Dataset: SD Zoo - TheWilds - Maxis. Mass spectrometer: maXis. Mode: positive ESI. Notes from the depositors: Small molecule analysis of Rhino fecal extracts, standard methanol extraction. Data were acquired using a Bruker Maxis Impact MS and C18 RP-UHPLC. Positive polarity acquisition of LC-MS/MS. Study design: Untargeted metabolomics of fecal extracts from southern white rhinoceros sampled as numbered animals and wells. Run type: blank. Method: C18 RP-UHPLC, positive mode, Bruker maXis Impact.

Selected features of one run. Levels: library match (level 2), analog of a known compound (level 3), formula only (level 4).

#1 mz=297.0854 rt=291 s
279.0739 / 1.000 C14H10F3N2O+ loss of H2O
264.0511 / 0.213
297.0850 / 0.149 C14H12F3N2O2+ (precursor)
280.0764 / 0.135
259.0689 / 0.074
239.0627 / 0.040 C11H9F2N2O2+ loss of C3H3F
210.0785 / 0.037
Interpretation: [M+H]+ of Flunixin (C14H11F3N2O2); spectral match. C(F)(F)(F)c1cccc(Nc2ncccc2C(=O)O)c1C

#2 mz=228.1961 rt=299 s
95.0863 / 1.000 C7H11+
81.0715 / 0.445 C6H9+
109.1016 / 0.441 C8H13+
67.0567 / 0.349
133.1022 / 0.177 C10H13+ loss of C3H13NO2
79.0571 / 0.164
105.0708 / 0.141 C8H9+
83.0862 / 0.124 C6H11+
119.0851 / 0.110 C9H11+
93.0718 / 0.103
91.0561 / 0.100
107.0850 / 0.085 C8H11+
97.1019 / 0.077 C7H13+
96.0909 / 0.076
Interpretation: Ion formula C13H26NO2+; adduct and structure open. (p = 1.00)

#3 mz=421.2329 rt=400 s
421.2355 / 1.000 C18H39NaO7P+ (precursor)
321.1453 / 0.762 C12H27NaO6P+
146.9817 / 0.547 C2H5NaO4P+
419.1853 / 0.260
221.0546 / 0.226 C6H15NaO5P+
203.0456 / 0.179 C6H13NaO4P+
323.1532 / 0.106
322.1526 / 0.090
237.1110 / 0.060
209.0763 / 0.052
265.0794 / 0.051
111.0755 / 0.051
241.1785 / 0.050 C12H26NaO3+
157.0146 / 0.047
Interpretation: C18H39NaO7P+; most likely C18H39O7P as [M+Na]+. No structure assigned. (p = 0.95).
Possible structures for C18H39O7P [M+Na]+ (probability): Tri(butoxyethyl)phosphate, CCCCOCCOP(=O)(OCCOCCCC)OCCOCCCC (0.16) | not listed (0.84)

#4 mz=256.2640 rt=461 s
256.2635 / 1.000 C16H34NO+ (precursor)
102.0907 / 0.130 C5H12NO+
116.1077 / 0.079 C6H14NO+
97.0664 / 0.065 C6H9O+
121.1012 / 0.050 C9H13+
88.0775 / 0.039
137.0893 / 0.038
Interpretation: C16H34NO+; most likely C16H33NO as [M+H]+. No structure assigned. Class: Fatty Acyls. (p = 0.92)

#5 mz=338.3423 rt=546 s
135.1178 / 1.000 C10H15+
97.1022 / 0.994 C7H13+
83.0867 / 0.975 C6H11+
121.1019 / 0.864 C9H13+
95.0864 / 0.777 C7H11+
338.3416 / 0.708 C22H44NO+ (precursor)
100.0765 / 0.688 C5H10NO+
149.1330 / 0.669 C11H17+
109.1017 / 0.598 C8H13+
111.0810 / 0.584 C7H11O+
107.0862 / 0.577 C8H11+
114.0921 / 0.574 C6H12NO+
93.0705 / 0.560 C7H9+
97.0656 / 0.495 C6H9O+
Interpretation: Ion formula C22H44NO+; adduct and structure open. Class: Fatty Acyls. (p = 1.00)

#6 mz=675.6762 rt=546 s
338.3417 / 1.000 C22H44NO+
339.3443 / 0.310
321.3149 / 0.259 C22H41O+
303.3047 / 0.174 C22H39+
97.1020 / 0.065 C7H13+
322.3191 / 0.065
149.1329 / 0.059 C11H17+
142.1234 / 0.055 C8H16NO+
135.1162 / 0.053 C10H15+
95.0875 / 0.048
163.1479 / 0.045 C12H19+
226.2186 / 0.040
109.1021 / 0.038
121.1017 / 0.037
Interpretation: Ion formula C44H87N2O2+; adduct and structure open. Class: Fatty Acyls. (p = 0.99)

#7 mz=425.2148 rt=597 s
237.1103 / 1.000
123.0418 / 0.630
179.0692 / 0.430
195.0981 / 0.399
181.0840 / 0.370
295.1521 / 0.356
193.0835 / 0.285
235.1305 / 0.250
425.2173 / 0.222 C20H34NaO8+ (precursor)
423.2304 / 0.191
177.0866 / 0.164
137.0580 / 0.163
255.1203 / 0.154 C11H20NaO5+
367.2097 / 0.148
Interpretation: C20H34NaO8+; most likely C20H34O8 as [M+Na]+. No structure assigned. (p = 0.90)

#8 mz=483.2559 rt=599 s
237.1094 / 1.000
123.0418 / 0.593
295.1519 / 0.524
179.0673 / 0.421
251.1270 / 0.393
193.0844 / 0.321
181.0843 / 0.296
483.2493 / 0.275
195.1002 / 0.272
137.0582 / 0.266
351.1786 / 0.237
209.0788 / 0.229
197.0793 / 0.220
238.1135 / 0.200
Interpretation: No annotation.

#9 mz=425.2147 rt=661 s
237.1100 / 1.000
123.0421 / 0.293
195.0981 / 0.291
295.1529 / 0.277
425.2175 / 0.208 C20H34NaO8+ (precursor)
251.1260 / 0.206
179.0684 / 0.204
193.0846 / 0.203
235.1300 / 0.165
121.0630 / 0.160
423.2326 / 0.156
293.1358 / 0.148 C14H22NaO5+
181.0834 / 0.141
223.0950 / 0.137
Interpretation: C20H34NaO8+; most likely C20H34O8 as [M+Na]+. No structure assigned. (p = 0.90)
